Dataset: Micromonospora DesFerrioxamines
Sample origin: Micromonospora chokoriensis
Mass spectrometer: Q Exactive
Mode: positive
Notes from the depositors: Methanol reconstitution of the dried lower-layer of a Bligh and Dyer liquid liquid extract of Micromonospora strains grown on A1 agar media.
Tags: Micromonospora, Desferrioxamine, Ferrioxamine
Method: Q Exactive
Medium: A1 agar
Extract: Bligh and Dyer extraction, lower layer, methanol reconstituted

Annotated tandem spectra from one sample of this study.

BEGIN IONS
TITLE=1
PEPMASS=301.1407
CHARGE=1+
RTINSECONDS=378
72.875 1
122.837 2
163.072 13 C8H12NaO2+ loss of C8H10O2
165.088 6 C8H14NaO2+ loss of C8H8O2
195.099 3 C9H16NaO3+ loss of C7H6O
225.109 2
232.965 2
245.079 8 C12H14NaO4+ loss of C4H8
255.066 2
260.960 2
261.111 2
261.123 3
280.035 2
301.141 100 precursor
END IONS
The ion is C16H22NaO4+. Estimated probability 0.92.
Possible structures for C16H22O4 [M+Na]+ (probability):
  Dibutyl phthalate, CCCCOC(=O)c1ccccc1C(=O)OCCCC: 0.23
  something else: 0.77

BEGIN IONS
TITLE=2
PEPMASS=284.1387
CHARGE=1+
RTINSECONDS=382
130.065 100 C9H8N+ indolylmethyl (quinolinium)
131.069 5
132.081 15 C9H10N+ (piece *Cc1c[nH]c2ccccc12)
153.066 10 C7H9N2O2+ (piece *C1NC(=O)C2CCCN2C1=O)
170.060 5 C11H8NO+ loss of C5H10N2O
197.012 8
284.139 36 precursor
END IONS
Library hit: cyclo(L-Trp-L-Pro); C16H17N3O2; [M+H]+; O=C1NC(Cc2c[nH]c3ccccc23)C(=O)N2CCCC12.

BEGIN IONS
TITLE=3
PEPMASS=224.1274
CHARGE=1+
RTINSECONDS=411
141.958 8
142.977 4
159.969 6
160.052 11 C10H8O2+•
163.073 10
165.091 100 C10H13O2+ loss of C2H5NO
166.094 7
169.057 7
182.118 8 C10H16NO2+ loss of C2H2O
207.102 10 C12H15O3+ loss of NH3
224.128 10 precursor
END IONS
The ion is C12H18NO3+. Estimated probability 1.00.

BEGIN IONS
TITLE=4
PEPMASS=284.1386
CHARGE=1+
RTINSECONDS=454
115.087 4 C5H11N2O+ loss of C11H7NO
130.065 100 C9H8N+ indolylmethyl (quinolinium)
131.069 4
132.081 10 C9H10N+ (piece *Cc1c[nH]c2ccccc12)
153.066 3 C7H9N2O2+ (piece *C1NC(=O)C2CCCN2C1=O)
170.060 19 C11H8NO+ loss of C5H10N2O
197.012 3
284.139 45 precursor
END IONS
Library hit: cyclo(L-Trp-L-Pro); C16H17N3O2; [M+H]+; C12CCCN1C(=O)C(Cc1c[nH]c3ccccc13)NC2=O.

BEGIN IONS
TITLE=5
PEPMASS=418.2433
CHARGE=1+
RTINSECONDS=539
135.117 4
163.112 7 C11H15O+
180.138 7 C11H18NO+
181.122 4
198.149 100 C11H20NO2+
199.152 5
240.159 8 C13H22NO3+ loss of C7H14O5
286.201 15 C15H28NO4+ loss of C5H8O4
294.170 8
312.181 15 C16H26NO5+ loss of C4H10O3
330.191 16 C16H28NO6+ loss of C4H8O2
382.223 4 C20H32NO6+ loss of 2 H2O
400.234 5 C20H34NO7+ loss of H2O
418.244 25 precursor
END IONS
Formula C20H35NO8 ([M+H]+), rings plus double bonds: 4. No structure assigned.

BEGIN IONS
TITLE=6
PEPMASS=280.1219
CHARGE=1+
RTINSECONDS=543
196.065 100 C7H10N5S+ loss of C5H8O
197.069 3
208.065 7 C8H10N5S+ loss of C4H8O
239.090 4
245.085 5 C12H13N4S+ loss of H2O + NH3
262.112 36 C12H16N5S+ loss of H2O
280.122 36 precursor
END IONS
C12H18N5OS+; most likely C12H17N5OS as [M+H]+. No structure assigned. Estimated probability 0.97.
Possible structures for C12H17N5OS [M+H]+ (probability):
  CSc1nc(NCC=C(C)CO)c2c(ncn2C)n1: 0.19
  CSc1nc(NCC=C(C)CO)c2ncn(C)c2n1 (in silico): 0.06
  CSc1nc(N(C)CC=C(C)CO)c2[nH]cnc2n1 (in silico): 0.04
  something else: 0.71

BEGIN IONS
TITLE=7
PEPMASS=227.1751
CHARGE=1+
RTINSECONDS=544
86.096 44 C5H12N+ loss of C7H11NO2
114.091 4 C6H12NO+ loss of C6H11NO
154.159 8 C10H20N+ loss of C2H3NO2
182.154 24 C11H20NO+ loss of CH3NO
186.185 1
187.087 2
199.180 18 C11H23N2O+ loss of CO
213.066 3
227.175 100 precursor
END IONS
The ion is C12H23N2O2+. Class: Carboxylic acids and derivatives. Estimated probability 1.00.

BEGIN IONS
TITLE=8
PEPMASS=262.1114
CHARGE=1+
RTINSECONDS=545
86.096 3 C5H12N+ loss of C7H4N4S
120.081 10 C8H10N+ loss of C4H6N4S
121.084 2
188.143 1
214.108 1 C11H12N5+ loss of CH4S
214.216 1
216.138 2
219.070 2 C10H11N4S+ loss of C2H5N
233.085 1 C11H13N4S+ loss of CH3N
233.165 3
234.168 1
245.085 16 C12H13N4S+ loss of NH3
246.089 1
262.112 100 precursor
END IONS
C12H16N5S+; most likely C12H15N5S as [M+H]+. No structure assigned. Estimated probability 0.92.

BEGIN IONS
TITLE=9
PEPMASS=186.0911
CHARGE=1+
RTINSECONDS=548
118.065 3 C8H8N+ loss of C4H4O
144.081 23 C10H10N+ loss of C2H2O
145.065 1 C10H9O+ loss of C2H3N
145.084 5
146.060 18 C9H8NO+ loss of C3H4
158.096 1 C11H12N+ loss of CO
168.081 3 C12H10N+ loss of H2O
186.091 100 precursor
END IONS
The ion is C12H12NO+. Estimated probability 1.00.

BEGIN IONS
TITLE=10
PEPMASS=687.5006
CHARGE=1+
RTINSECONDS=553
84.081 12
166.087 3
183.113 6 C9H15N2O2+
201.124 100 C9H17N2O3+
202.127 4
319.234 68
320.237 5
369.275 55
370.278 5
401.240 41 C18H33N4O6+
402.244 3
487.387 8
569.391 7 C29H53N4O7+ loss of C5H14N2O
687.502 28 precursor
END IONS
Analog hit: a known compound | CCCCCCCCCCCCCC(=O)N(O)CCCCCNC(=O)CCC(=O)N(O)CCCCCNC(=O)CCC(=O)N(O)CCCCCN | [M+H]+ | delta -42.0470 | -C3H6. Ion C34H67N6O8+, neutral C34H66N6O8. Most simply C3H6 fewer (shorter chain), position undetermined. Treat the relationship as a lead only.

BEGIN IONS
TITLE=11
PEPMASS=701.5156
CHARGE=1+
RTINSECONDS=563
84.081 11
165.102 5 C9H13N2O+
183.113 8 C9H15N2O2+
201.123 100 C9H17N2O3+
202.126 4
319.233 67
320.236 4
383.290 56 C21H39N2O4+
384.293 6
401.239 41 C18H33N4O6+
402.242 4
501.401 7 C26H53N4O5+
583.406 5 C30H55N4O7+ loss of C5H14N2O
701.516 25 precursor
END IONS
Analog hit: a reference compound | CCCCCCCCCCCCCC(=O)N(O)CCCCCNC(=O)CCC(=O)N(O)CCCCCNC(=O)CCC(=O)N(O)CCCCCN | [M+H]+ | delta -28.0313 | -C2H4. Likely C35H68N6O8, observed as [M+H]+. Likely change: C2H4 fewer (chain two carbons shorter). Treat the relationship as a lead only.

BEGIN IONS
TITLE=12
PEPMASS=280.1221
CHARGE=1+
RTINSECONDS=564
196.065 100 C7H10N5S+ loss of C5H8O
197.069 3
239.090 9
262.112 21 C12H16N5S+ loss of H2O
280.123 29 precursor
END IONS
C12H18N5OS+; most likely C12H17N5OS as [M+H]+. No structure assigned. Estimated probability 0.97.
Possible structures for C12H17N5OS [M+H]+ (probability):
  CSc1nc(NCC=C(C)CO)c2c(ncn2C)n1: 0.19
  CSc1nc(NCC=C(C)CO)c2ncn(C)c2n1 (in silico): 0.06
  CSc1nc(N(C)CC=C(C)CO)c2[nH]cnc2n1 (in silico): 0.04
  something else: 0.71

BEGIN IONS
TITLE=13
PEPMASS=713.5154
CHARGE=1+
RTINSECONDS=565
84.081 12
183.113 7 C9H15N2O2+
201.123 100 C9H17N2O3+
202.127 4
283.129 3
319.234 59
320.237 4
395.291 43 C22H39N2O4+
396.293 5
401.239 37 C18H33N4O6+
402.243 4
513.400 6
595.405 3 C31H55N4O7+ loss of C5H14N2O
713.516 17 precursor
END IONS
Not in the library, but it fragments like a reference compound (CCCCCCCCCCCCCC(=O)N(O)CCCCCNC(=O)CCC(=O)N(O)CCCCCNC(=O)CCC(=O)N(O)CCCCCN) offset by -16.0313 = -CH4. So [M+H]+ of C36H68N6O8. The scaffold is a hypothesis.

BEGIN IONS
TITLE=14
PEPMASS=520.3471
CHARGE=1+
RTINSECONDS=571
95.085 14 C7H11+
201.123 22
292.263 18 C19H34NO+
310.274 27 C19H36NO2+
319.234 14
328.284 100 C19H38NO3+ loss of C7H12O6
370.295 21 C21H40NO4+ loss of C5H10O5
388.305 83 C21H42NO5+ loss of C5H8O4
406.294 16 C24H40NO4+ loss of C2H10O5
424.306 13 C24H42NO5+ loss of C2H8O4
442.317 19 C24H44NO6+ loss of C2H6O3
460.327 27 C24H46NO7+ loss of C2H4O2
484.327 24 C26H46NO7+ loss of 2 H2O
520.349 56 precursor
END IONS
Best ion formula, uncertain: C26H50NO9+. Estimated probability 0.69.

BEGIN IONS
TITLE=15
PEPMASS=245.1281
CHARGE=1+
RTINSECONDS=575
70.065 30 C4H8N+ loss of C10H9NO2
71.049 2 C4H7O+ loss of C10H10N2O
72.081 11 C4H10N+ loss of C10H7NO2
100.076 7 C5H10NO+ loss of C9H7NO
120.081 27 C8H10N+ loss of C6H7NO2
128.071 19 C6H10NO2+ loss of C8H7N
130.065 3 C9H8N+ loss of C5H9NO2
154.074 3 C7H10N2O2+•
158.060 2 C10H8NO+ loss of C4H9NO
175.087 10 C10H11N2O+ loss of C4H6O
205.097 5 C11H13N2O2+ loss of C3H4
217.133 10 C13H17N2O+ loss of CO
227.118 2 C14H15N2O+ loss of H2O
245.128 100 precursor
END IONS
The ion is C14H17N2O2+. Estimated probability 1.00.

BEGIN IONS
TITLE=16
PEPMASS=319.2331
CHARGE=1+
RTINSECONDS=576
84.081 13 C5H10N+
100.039 5 C4H6NO2+
102.091 13 C5H12NO+
119.118 11 C5H15N2O+
154.086 6 C8H12NO2+ loss of C6H19N3O2
165.102 6 C9H13N2O+ loss of C5H18N2O3
201.123 100 C9H17N2O3+ loss of C5H14N2O
202.127 6
319.234 55 precursor
END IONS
C14H31N4O4+; most likely C14H30N4O4 as [M+H]+. No structure assigned. Estimated probability 0.91.
Possible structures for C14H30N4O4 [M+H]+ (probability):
  NCCCCCN(O)C(=O)CCC(=O)NCCCCCNO (in silico): 0.17
  NCCCCCN(O)C(=O)CCC(=O)N(O)CCCCCN (in silico): 0.04
  something else: 0.79

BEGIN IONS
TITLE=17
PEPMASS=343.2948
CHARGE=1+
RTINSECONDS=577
70.065 42 C4H8N+
112.076 30 C6H10NO+
129.102 1
130.086 17 C6H12NO2+
147.113 3 C6H15N2O2+ loss of C13H24O
266.248 7 C17H32NO+ loss of C2H7NO2
280.263 2 C18H34NO+ loss of CH5NO2
283.274 1
301.141 2
308.258 1
326.268 18 C19H36NO3+ loss of NH3
327.272 2
343.295 100 precursor
END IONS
The ion is C19H39N2O3+. Estimated probability 0.96.

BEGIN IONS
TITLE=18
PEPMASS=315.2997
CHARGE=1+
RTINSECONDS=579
84.081 84 C5H10N+
86.096 9
101.107 4 C5H13N2+
102.091 45 C5H12NO+
119.118 26 C5H15N2O+ loss of C13H24O
298.274 7
315.300 100 precursor
END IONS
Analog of Lys-C13:0 (CCCCCCCCCCCCC(=O)NC(CCCCN)C(=O)O); mass difference -27.9949, -CO. That gives C18H38N2O2 ([M+H]+). The formula is firmer than the structure.

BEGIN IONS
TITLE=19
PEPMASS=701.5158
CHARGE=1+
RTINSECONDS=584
84.081 11 C5H10N+
165.102 5 C9H13N2O+
166.086 4 C9H12NO2+
183.113 9 C9H15N2O2+
187.108 19 C8H15N2O3+
201.123 100 C9H17N2O3+
202.127 5
305.218 32 C13H29N4O4+
319.234 37 C14H31N4O4+
383.290 31 C21H39N2O4+
387.224 12 C17H31N4O6+
397.306 36 C22H41N2O4+
401.240 39 C18H33N4O6+
701.517 23 precursor
END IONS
C35H69N6O8+; most likely C35H68N6O8 as [M+H]+. No structure assigned. Estimated probability 0.96.
Possible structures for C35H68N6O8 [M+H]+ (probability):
  CC(C)CCCCCCCCC(=O)N(O)CCCCCNC(=O)CCC(=O)N(O)CCCCCNC(=O)CCC(=O)N(O)CCCCCN (in silico): 0.12
  CCCCCCCCCCCC(=O)N(O)CCCCCNC(=O)CCC(=O)N(O)CCCCCNC(=O)CCC(=O)N(O)CCCCCN (in silico): 0.07
  something else: 0.81

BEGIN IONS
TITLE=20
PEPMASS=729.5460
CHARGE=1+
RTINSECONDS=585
84.081 12
165.102 4 C9H13N2O+
183.113 7 C9H15N2O2+
201.123 100 C9H17N2O3+
202.127 4
319.233 63
320.237 5
401.239 41 C18H33N4O6+
402.242 4
411.322 47 C23H43N2O4+
412.325 6
529.431 4
611.436 4 C32H59N4O7+ loss of C5H14N2O
729.547 21 precursor
END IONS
Level 2: C37H72N6O8 | [M+H]+ | CCCCCCCCCCCCCC(=O)N(O)CCCCCNC(=O)CCC(=O)N(O)CCCCCNC(=O)CCC(=O)N(O)CCCCCN The spectrum does not place double bonds or branches.
